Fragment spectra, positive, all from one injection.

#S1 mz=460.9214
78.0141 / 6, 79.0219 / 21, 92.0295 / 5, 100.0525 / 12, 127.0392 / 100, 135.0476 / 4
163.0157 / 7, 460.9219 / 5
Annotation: No annotation. It comes off at 6.1 min.

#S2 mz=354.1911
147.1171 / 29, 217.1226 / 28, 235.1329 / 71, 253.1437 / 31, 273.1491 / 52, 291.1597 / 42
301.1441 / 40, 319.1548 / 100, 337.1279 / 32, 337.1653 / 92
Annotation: Peaks explained: 337.1653 C18H25O6+, 319.1548 C18H23O5+, 273.1491 C17H21O3+, 235.1329 C14H19O3+. Ion formula C18H28NO6+; adduct and structure open. It comes off at 6.2 min.

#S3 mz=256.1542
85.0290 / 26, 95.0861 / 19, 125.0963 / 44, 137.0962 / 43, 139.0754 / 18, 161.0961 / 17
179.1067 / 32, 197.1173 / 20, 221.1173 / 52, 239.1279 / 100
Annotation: Assigned ions: 239.1279 C13H19O4+, 221.1173 C13H17O3+, 179.1067 C11H15O2+, 137.0962 C9H13O+, 125.0963 C8H13O+, 85.0290 C4H5O2+. Ion formula C13H22NO4+; adduct and structure open. It comes off at 6.1 min.

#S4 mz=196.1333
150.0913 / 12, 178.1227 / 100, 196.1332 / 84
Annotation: Peaks explained: 178.1227 C11H16NO+, 150.0913 C9H12NO+. Ion formula C11H18NO2+; adduct and structure open. It comes off at 6.0 min.

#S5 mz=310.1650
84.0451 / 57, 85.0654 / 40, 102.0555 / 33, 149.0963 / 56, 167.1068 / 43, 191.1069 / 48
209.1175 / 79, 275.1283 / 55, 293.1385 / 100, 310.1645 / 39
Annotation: Assigned ions: 293.1385 C16H21O5+, 275.1283 C16H19O4+, 209.1175 C12H17O3+, 191.1069 C12H15O2+, 149.0963 C10H13O+, 84.0451 C4H6NO+. Ion formula C16H24NO5+; adduct and structure open. It comes off at 5.9 min.

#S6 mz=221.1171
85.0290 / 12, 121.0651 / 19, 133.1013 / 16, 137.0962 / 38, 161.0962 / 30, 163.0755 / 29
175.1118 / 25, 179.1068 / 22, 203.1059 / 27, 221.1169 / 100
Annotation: Fragments: 163.0755 C10H11O2+, 161.0962 C11H13O+, 137.0962 C9H13O+. Ion formula C13H17O3+; adduct and structure open. It comes off at 6.1 min.

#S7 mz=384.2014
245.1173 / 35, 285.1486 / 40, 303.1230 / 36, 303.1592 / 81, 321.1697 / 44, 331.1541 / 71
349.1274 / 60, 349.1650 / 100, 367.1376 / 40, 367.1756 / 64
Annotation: Fragments: 349.1650 C19H25O6+, 331.1541 C19H23O5+, 303.1592 C18H23O4+. Likely formula C19H26O7 ([M+NH4]+, ion C19H30NO7+). It comes off at 6.1 min.

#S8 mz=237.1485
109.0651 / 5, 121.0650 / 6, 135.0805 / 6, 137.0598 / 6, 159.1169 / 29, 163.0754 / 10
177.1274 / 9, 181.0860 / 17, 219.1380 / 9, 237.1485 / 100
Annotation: Fragments: 181.0860 C10H13O3+, 163.0754 C10H11O2+, 159.1169 C12H15+. Likely formula C14H20O3 ([M+H]+, ion C14H21O3+). It comes off at 6.1 min.

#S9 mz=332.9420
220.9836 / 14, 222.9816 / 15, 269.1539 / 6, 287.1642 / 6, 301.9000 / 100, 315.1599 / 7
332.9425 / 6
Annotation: Not annotated. It comes off at 6.2 min.

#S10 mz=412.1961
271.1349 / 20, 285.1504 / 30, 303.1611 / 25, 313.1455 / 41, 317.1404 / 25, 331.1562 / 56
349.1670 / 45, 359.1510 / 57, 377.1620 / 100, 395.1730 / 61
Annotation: Fragment formulas: 377.1620 C20H25O7+, 359.1510 C20H23O6+, 331.1562 C19H23O5+. Likely formula C20H26O8 ([M+NH4]+, ion C20H30NO8+). It comes off at 6.1 min.

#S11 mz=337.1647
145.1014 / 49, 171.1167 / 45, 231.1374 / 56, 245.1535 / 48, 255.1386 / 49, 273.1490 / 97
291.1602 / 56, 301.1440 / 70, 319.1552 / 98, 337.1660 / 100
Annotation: Assigned ions: 319.1552 C18H23O5+, 273.1490 C17H21O3+. Likely formula C18H24O6 ([M+H]+, ion C18H25O6+). It comes off at 6.0 min.

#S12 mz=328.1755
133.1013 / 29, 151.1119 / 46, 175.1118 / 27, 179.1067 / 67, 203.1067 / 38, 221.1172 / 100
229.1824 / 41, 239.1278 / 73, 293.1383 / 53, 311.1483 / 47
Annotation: Assigned ions: 239.1278 C13H19O4+, 221.1172 C13H17O3+, 179.1067 C11H15O2+. Ion formula C16H26NO6+; adduct and structure open. It comes off at 6.0 min.

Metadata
Source given for the study: environmental samples
MS platform: Q Exactive
Preparation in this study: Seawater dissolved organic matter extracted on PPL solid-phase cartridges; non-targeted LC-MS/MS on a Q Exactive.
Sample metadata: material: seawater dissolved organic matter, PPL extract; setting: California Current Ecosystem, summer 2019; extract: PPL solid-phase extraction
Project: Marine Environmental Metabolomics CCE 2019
